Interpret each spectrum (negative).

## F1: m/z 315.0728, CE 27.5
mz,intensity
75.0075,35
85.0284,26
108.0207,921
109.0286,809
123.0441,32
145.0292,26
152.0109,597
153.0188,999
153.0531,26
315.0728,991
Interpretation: No annotation.

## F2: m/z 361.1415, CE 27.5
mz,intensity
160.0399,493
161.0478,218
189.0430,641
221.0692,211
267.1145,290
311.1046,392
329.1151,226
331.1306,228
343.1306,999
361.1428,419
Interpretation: C18H21N2O6-; most likely C18H22N2O6 as [M-H]-. No structure assigned. Confidence 0.92.
Fragment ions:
  361.1428 = C18H21N2O6- (precursor)
  343.1306 = C18H19N2O5-
  331.1306 = C17H19N2O5-
  329.1151 = C17H17N2O5-
  311.1046 = C17H15N2O4-
  267.1145 = C16H15N2O2-
  221.0692 = C11H11NO4-•
  189.0430 = C10H7NO3-•
  161.0478 = C9H7NO2-•
  160.0399 = C9H6NO2-

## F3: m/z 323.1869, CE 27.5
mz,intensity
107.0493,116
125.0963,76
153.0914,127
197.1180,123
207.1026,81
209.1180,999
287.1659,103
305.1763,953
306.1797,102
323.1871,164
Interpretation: Composition C18H27O5-; not identified further. Confidence 1.00.
Fragment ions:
  323.1871 = C18H27O5- (precursor)
  305.1763 = C18H25O4-
  287.1659 = C18H23O3-
  209.1180 = C12H17O3-
  207.1026 = C12H15O3-
  197.1180 = C11H17O3-

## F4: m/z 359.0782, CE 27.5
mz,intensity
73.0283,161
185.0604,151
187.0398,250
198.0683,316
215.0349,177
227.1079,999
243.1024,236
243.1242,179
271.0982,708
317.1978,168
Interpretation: C18H15O8-; most likely C18H16O8 as [M-H]-. No structure assigned. Confidence 0.96.
Fragment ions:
  271.0982 = C16H15O4-
  243.1024 = C15H15O3-
  227.1079 = C15H15O2-
  215.0349 = C12H7O4-
  198.0683 = C13H10O2-•
  187.0398 = C11H7O3-
  185.0604 = C12H9O2-

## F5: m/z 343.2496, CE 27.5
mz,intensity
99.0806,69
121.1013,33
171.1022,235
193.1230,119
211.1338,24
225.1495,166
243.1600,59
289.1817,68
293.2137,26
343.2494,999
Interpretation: No confident match or formula.

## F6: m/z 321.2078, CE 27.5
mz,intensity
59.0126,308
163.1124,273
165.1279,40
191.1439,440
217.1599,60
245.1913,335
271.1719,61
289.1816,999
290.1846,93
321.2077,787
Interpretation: C19H29O4-; most likely C19H30O4 as [M-H]-. No structure assigned. Class: Fatty Acyls. Confidence 0.99.
Fragment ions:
  321.2077 = C19H29O4- (precursor)
  289.1816 = C18H25O3-
  271.1719 = C18H23O2-
  245.1913 = C17H25O-
  217.1599 = C15H21O-
  191.1439 = C13H19O-
  165.1279 = C11H17O-
  163.1124 = C11H15O-

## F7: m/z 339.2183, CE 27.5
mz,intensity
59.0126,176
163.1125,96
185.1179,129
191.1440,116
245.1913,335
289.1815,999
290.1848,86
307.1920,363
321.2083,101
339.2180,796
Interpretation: C19H31O5-; most likely C19H32O5 as [M-H]-. No structure assigned. Class: Fatty Acyls. Confidence 0.99.
Fragment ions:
  339.2180 = C19H31O5- (precursor)
  321.2083 = C19H29O4-
  307.1920 = C18H27O4-
  289.1815 = C18H25O3-
  245.1913 = C17H25O-
  191.1440 = C13H19O-
  185.1179 = C10H17O3-
  163.1125 = C11H15O-
Candidates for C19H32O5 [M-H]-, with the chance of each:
  CCCCCC(C=CC1C(O)CC(=O)C1CCCCC(=O)O)OC, p=7%
  CCC=CCC(O)C=CC(=O)C(CCCCCCCC(=O)O)OC (in silico), p=3%
  none of these, p=90%

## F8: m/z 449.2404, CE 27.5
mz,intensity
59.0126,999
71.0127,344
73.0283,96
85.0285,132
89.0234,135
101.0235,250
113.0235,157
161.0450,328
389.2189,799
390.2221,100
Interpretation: C19H34O8, [M+CH3COO]-, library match (level 2). SMILES CC(O)C=CC1C(C)C(OC2OC(CO)C(O)C(O)C2O)C(O)CC1(C)C A positional isomer or stereoisomer could give the same spectrum. (Lipids and lipid-like molecules > Prenol lipids).
Fragment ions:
  389.2189 = C19H33O8-
  161.0450 = C6H9O5-

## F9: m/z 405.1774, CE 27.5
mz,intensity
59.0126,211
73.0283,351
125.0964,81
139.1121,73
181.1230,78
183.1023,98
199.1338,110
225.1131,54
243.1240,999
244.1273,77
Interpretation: C18H29O10-; most likely C18H30O10 as [M-H]-. No structure assigned. Confidence 0.99.
Fragment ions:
  243.1240 = C12H19O5-
  225.1131 = C12H17O4-
  199.1338 = C11H19O3-
  183.1023 = C10H15O3-
  181.1230 = C11H17O2-

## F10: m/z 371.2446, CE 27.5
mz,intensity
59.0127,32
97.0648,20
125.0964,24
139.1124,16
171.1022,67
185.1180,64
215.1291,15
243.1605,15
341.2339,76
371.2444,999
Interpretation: Composition C20H35O6-; not identified further. Confidence 1.00.
Fragment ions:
  371.2444 = C20H35O6- (precursor)
  341.2339 = C19H33O5-
  243.1605 = C13H23O4-
  215.1291 = C11H19O4-
  185.1180 = C10H17O3-
  171.1022 = C9H15O3-
  139.1124 = C9H15O-

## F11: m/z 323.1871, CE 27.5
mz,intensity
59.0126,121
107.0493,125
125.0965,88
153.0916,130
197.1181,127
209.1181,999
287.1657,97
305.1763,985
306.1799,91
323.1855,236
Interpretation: Composition C18H27O5-; not identified further. Confidence 1.00.
Fragment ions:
  323.1855 = C18H27O5- (precursor)
  305.1763 = C18H25O4-
  287.1657 = C18H23O3-
  209.1181 = C12H17O3-
  197.1181 = C11H17O3-
  153.0916 = C9H13O2-

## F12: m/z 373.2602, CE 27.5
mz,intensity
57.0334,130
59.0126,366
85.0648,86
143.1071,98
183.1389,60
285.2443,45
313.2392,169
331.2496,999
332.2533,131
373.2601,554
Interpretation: Composition C20H37O6-; not identified further. Confidence 1.00.
Fragment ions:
  373.2601 = C20H37O6- (precursor)
  331.2496 = C18H35O5-
  313.2392 = C18H33O4-
  285.2443 = C17H33O3-
  183.1389 = C11H19O2-

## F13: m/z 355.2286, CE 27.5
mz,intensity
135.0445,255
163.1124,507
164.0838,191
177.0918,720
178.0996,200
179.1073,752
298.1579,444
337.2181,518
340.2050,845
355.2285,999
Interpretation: C23H31O3-; most likely C23H32O3 as [M-H]-. No structure assigned. Confidence 0.99.
Fragment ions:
  355.2285 = C23H31O3- (precursor)
  340.2050 = C22H28O3-•
  337.2181 = C23H29O2-
  298.1579 = C19H22O3-•
  179.1073 = C11H15O2-
  178.0996 = C11H14O2-•
  177.0918 = C11H13O2-
  164.0838 = C10H12O2-•
  163.1124 = C11H15O-

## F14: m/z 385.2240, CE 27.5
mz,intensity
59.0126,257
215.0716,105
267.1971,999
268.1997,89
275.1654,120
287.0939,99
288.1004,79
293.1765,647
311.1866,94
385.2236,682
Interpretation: C20H33O7-; most likely C20H34O7 as [M-H]-. No structure assigned. Confidence 0.94.
Fragment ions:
  385.2236 = C20H33O7- (precursor)
  311.1866 = C17H27O5-
  293.1765 = C17H25O4-
  275.1654 = C17H23O3-
  267.1971 = C16H27O3-

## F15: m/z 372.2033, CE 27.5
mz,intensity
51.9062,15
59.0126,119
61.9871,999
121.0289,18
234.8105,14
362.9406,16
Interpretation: Unknown.

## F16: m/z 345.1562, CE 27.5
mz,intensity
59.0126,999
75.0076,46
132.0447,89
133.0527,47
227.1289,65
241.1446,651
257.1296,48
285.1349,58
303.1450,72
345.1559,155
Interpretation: Not annotated.

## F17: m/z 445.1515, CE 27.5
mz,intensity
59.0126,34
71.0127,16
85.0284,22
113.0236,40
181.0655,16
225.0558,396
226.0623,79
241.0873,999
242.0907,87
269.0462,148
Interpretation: C23H25O9-; most likely C23H26O9 as [M-H]-. No structure assigned. Class: Stilbenes. Confidence 0.98.
Fragment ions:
  269.0462 = C15H9O5-
  241.0873 = C15H13O3-
  225.0558 = C14H9O3-

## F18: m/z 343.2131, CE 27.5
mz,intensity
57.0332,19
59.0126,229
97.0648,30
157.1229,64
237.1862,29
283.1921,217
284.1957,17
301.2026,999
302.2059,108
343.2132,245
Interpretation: Composition C18H31O6-; not identified further. Confidence 1.00.
Fragment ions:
  343.2132 = C18H31O6- (precursor)
  301.2026 = C16H29O5-
  283.1921 = C16H27O4-
  157.1229 = C9H17O2-

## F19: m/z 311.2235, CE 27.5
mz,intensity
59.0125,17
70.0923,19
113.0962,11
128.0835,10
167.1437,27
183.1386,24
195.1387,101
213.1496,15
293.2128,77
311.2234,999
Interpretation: Composition C18H31O4-; not identified further. Class: Fatty Acyls. Confidence 1.00.
Fragment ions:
  311.2234 = C18H31O4- (precursor)
  293.2128 = C18H29O3-
  213.1496 = C12H21O3-
  195.1387 = C12H19O2-
  183.1386 = C11H19O2-
  167.1437 = C11H19O-

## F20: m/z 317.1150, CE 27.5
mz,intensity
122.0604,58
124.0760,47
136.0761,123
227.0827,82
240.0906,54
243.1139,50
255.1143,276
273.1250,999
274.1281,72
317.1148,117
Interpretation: C16H17N2O5-; most likely C16H18N2O5 as [M-H]-. No structure assigned. Confidence 0.96.
Fragment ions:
  317.1148 = C16H17N2O5- (precursor)
  273.1250 = C15H17N2O3-
  255.1143 = C15H15N2O2-
  243.1139 = C14H15N2O2-
  227.0827 = C13H11N2O2-
  136.0761 = C8H10NO-

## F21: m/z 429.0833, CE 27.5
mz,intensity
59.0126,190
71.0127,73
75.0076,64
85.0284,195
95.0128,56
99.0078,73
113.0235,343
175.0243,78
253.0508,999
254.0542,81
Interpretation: Neutral formula C21H18O10 ([M-H]-); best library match 3,4,5-trihydroxy-6-(5-hydroxy-4-oxo-2-phenylchromen-7-yl)oxyoxane-2-carboxylic acid, SMILES O=C(O)C1OC(Oc2cc(O)c3c(=O)cc(-c4ccccc4)oc3c2)C(O)C(O)C1O. Alternative with the same formula: Chrysophanol glucuronide (Cc1cc(O)c2c(c1)C(=O)c1cccc(OC3OC(C(=O)O)C(O)C(O)C3O)c1C2=O). (Phenylpropanoids and polyketides > Flavonoids).
Fragment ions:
  253.0508 = C15H9O4-
  175.0243 = C6H7O6-

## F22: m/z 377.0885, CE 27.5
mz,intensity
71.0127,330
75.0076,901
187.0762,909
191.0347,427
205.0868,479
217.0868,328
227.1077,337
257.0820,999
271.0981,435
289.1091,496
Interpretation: C18H17O9-; most likely C18H18O9 as [M-H]-. No structure assigned. Confidence 0.97.
Fragment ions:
  289.1091 = C16H17O5-
  271.0981 = C16H15O4-
  257.0820 = C15H13O4-
  227.1077 = C15H15O2-
  217.0868 = C13H13O3-
  205.0868 = C12H13O3-
  191.0347 = C10H7O4-
  187.0762 = C12H11O2-

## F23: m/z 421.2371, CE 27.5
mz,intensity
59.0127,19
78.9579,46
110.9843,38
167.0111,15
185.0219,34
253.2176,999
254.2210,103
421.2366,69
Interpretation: C20H38O7P-; most likely C20H39O7P as [M-H]-. No structure assigned. Class: Glycerophospholipids. Confidence 0.97.
Fragment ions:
  421.2366 = C20H38O7P- (precursor)
  253.2176 = C16H29O2-
Candidates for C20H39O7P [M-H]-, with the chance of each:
  CCCCCCC=CCCCCCCCC(=O)OCC(O)COP(=O)(O)OC (in silico), p=17%
  CCCCCCC=CCCCCCCCC(=O)OC(CO)COP(=O)(O)OC (in silico), p=4%
  none of these, p=79%

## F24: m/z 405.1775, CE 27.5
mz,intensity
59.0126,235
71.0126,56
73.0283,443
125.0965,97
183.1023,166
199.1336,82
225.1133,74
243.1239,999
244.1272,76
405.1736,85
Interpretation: C18H29O10-; most likely C18H30O10 as [M-H]-. No structure assigned. Confidence 0.99.
Fragment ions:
  405.1736 = C18H29O10- (precursor)
  243.1239 = C12H19O5-
  225.1133 = C12H17O4-
  199.1336 = C11H19O3-
  183.1023 = C10H15O3-

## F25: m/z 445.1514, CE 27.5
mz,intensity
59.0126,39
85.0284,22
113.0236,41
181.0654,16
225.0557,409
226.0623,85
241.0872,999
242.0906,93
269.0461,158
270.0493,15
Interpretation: C23H25O9-; most likely C23H26O9 as [M-H]-. No structure assigned. Class: Stilbenes. Confidence 0.98.
Fragment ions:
  269.0461 = C15H9O5-
  241.0872 = C15H13O3-
  225.0557 = C14H9O3-

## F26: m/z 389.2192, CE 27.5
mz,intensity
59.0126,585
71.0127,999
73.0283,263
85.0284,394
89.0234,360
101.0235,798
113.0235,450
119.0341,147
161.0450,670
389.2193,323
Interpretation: No confident match or formula.

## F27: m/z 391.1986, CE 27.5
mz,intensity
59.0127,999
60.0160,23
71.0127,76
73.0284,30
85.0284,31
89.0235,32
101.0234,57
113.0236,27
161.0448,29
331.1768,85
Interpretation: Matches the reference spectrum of 2-(hydroxymethyl)-6-[[(1R,4S)-2,2,4-trimethyl-3-oxabicyclo[2.2.2]octan-5-yl]oxy]oxane-3,4,5-triol. Formula C16H28O7, ion [M+CH3COO]-, structure CC1(C)OC2(C)CCC1CC2OC1OC(CO)C(O)C(O)C1O. Regioisomers cannot be ruled out by MS2. Belongs to Organic oxygen compounds > Organooxygen compounds.
Fragment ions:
  331.1768 = C16H27O7-

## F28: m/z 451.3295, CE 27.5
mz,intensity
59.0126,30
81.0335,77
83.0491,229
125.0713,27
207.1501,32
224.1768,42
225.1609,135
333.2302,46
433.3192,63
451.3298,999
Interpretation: Composition C24H43N4O4-; not identified further. Class: Lactams. Confidence 0.98.
Fragment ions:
  451.3298 = C24H43N4O4- (precursor)
  433.3192 = C24H41N4O3-
  333.2302 = C18H29N4O2-
  225.1609 = C12H21N2O2-
  224.1768 = C12H22N3O-
  207.1501 = C12H19N2O-
  81.0335 = C3H3N3-•

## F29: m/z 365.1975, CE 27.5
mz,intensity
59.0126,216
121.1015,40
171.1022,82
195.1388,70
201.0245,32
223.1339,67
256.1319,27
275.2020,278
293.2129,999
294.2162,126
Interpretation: C20H29O6-; most likely C20H30O6 as [M-H]-. No structure assigned. Confidence 0.95.
Fragment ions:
  293.2129 = C18H29O3-
  275.2020 = C18H27O2-
  223.1339 = C13H19O3-
  195.1388 = C12H19O2-
  171.1022 = C9H15O3-

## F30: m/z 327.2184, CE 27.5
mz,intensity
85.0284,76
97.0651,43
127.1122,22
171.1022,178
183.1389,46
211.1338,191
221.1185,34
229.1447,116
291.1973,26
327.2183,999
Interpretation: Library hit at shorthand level: FA 18:2;O3 | C18H32O5 | [M-H]-. The places of the oxygens and of any double bond are not determined. Compound class: fatty acid.
Fragment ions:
  327.2183 = C18H31O5- (precursor)
  291.1973 = C18H27O3-
  229.1447 = C12H21O4-
  211.1338 = C12H19O3-
  183.1389 = C11H19O2-
  171.1022 = C9H15O3-
  127.1122 = C8H15O-

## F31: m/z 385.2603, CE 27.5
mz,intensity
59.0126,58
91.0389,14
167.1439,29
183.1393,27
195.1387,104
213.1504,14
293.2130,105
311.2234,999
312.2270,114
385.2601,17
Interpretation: Composition C21H37O6-; not identified further. Class: Fatty Acyls. Confidence 1.00.
Fragment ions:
  385.2601 = C21H37O6- (precursor)
  311.2234 = C18H31O4-
  293.2130 = C18H29O3-
  195.1387 = C12H19O2-

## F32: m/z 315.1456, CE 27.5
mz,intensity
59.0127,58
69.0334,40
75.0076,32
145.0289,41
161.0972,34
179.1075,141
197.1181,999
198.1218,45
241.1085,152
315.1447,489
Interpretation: Composition C15H23O7-; not identified further. Confidence 1.00.
Fragment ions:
  315.1447 = C15H23O7- (precursor)
  241.1085 = C12H17O5-
  197.1181 = C11H17O3-
  179.1075 = C11H15O2-
  145.0289 = C9H5O2-

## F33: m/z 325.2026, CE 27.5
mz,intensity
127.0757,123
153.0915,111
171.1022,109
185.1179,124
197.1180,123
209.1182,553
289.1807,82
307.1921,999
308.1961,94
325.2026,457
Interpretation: C18H29O5-; most likely C18H30O5 as [M-H]-. No structure assigned. Confidence 0.99.
Fragment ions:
  325.2026 = C18H29O5- (precursor)
  307.1921 = C18H27O4-
  289.1807 = C18H25O3-
  209.1182 = C12H17O3-
  197.1180 = C11H17O3-
  185.1179 = C10H17O3-
  171.1022 = C9H15O3-

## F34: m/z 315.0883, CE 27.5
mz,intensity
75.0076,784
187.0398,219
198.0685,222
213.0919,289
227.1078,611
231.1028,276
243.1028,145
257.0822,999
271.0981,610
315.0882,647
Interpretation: C17H15O6-; most likely C17H16O6 as [M-H]-. No structure assigned. Confidence 0.96.
Fragment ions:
  315.0882 = C17H15O6- (precursor)
  271.0981 = C16H15O4-
  257.0822 = C15H13O4-
  243.1028 = C15H15O3-
  231.1028 = C14H15O3-
  227.1078 = C15H15O2-
  213.0919 = C14H13O2-
  198.0685 = C13H10O2-•
  187.0398 = C11H7O3-

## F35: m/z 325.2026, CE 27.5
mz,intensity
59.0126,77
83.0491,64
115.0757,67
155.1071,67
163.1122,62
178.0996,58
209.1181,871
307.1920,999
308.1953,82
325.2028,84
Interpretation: C18H29O5-; most likely C18H30O5 as [M-H]-. No structure assigned. Class: Fatty Acyls. Confidence 0.95.
Fragment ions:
  325.2028 = C18H29O5- (precursor)
  307.1920 = C18H27O4-
  209.1181 = C12H17O3-

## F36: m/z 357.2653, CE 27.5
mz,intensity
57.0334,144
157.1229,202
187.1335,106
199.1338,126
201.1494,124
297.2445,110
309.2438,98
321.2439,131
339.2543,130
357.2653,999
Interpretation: Composition C20H37O5-; not identified further. Confidence 0.96.
Fragment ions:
  357.2653 = C20H37O5- (precursor)
  339.2543 = C20H35O4-
  321.2439 = C20H33O3-
  309.2438 = C19H33O3-
  297.2445 = C18H33O3-
  201.1494 = C11H21O3-
  199.1338 = C11H19O3-
  187.1335 = C10H19O3-
  157.1229 = C9H17O2-

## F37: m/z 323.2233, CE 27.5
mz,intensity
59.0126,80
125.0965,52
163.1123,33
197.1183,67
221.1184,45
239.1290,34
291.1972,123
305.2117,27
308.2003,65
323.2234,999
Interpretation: C19H31O4-; most likely C19H32O4 as [M-H]-. No structure assigned. Confidence 0.98.
Fragment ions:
  323.2234 = C19H31O4- (precursor)
  308.2003 = C18H28O4-•
  291.1972 = C18H27O3-
  239.1290 = C13H19O4-
  221.1184 = C13H17O3-
  197.1183 = C11H17O3-
  163.1123 = C11H15O-
  125.0965 = C8H13O-

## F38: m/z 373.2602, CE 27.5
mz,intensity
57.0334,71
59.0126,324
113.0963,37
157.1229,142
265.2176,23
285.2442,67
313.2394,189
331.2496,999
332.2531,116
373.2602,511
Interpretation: Composition C20H37O6-; not identified further. Confidence 1.00.
Fragment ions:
  373.2602 = C20H37O6- (precursor)
  331.2496 = C18H35O5-
  313.2394 = C18H33O4-
  285.2442 = C17H33O3-
  157.1229 = C9H17O2-

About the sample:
Species named by the depositors: Causonis japonica
Instrument: Q Exactive
Data set: Reference metabolome of Causonis japonica, several tissues, redundant spectra removed
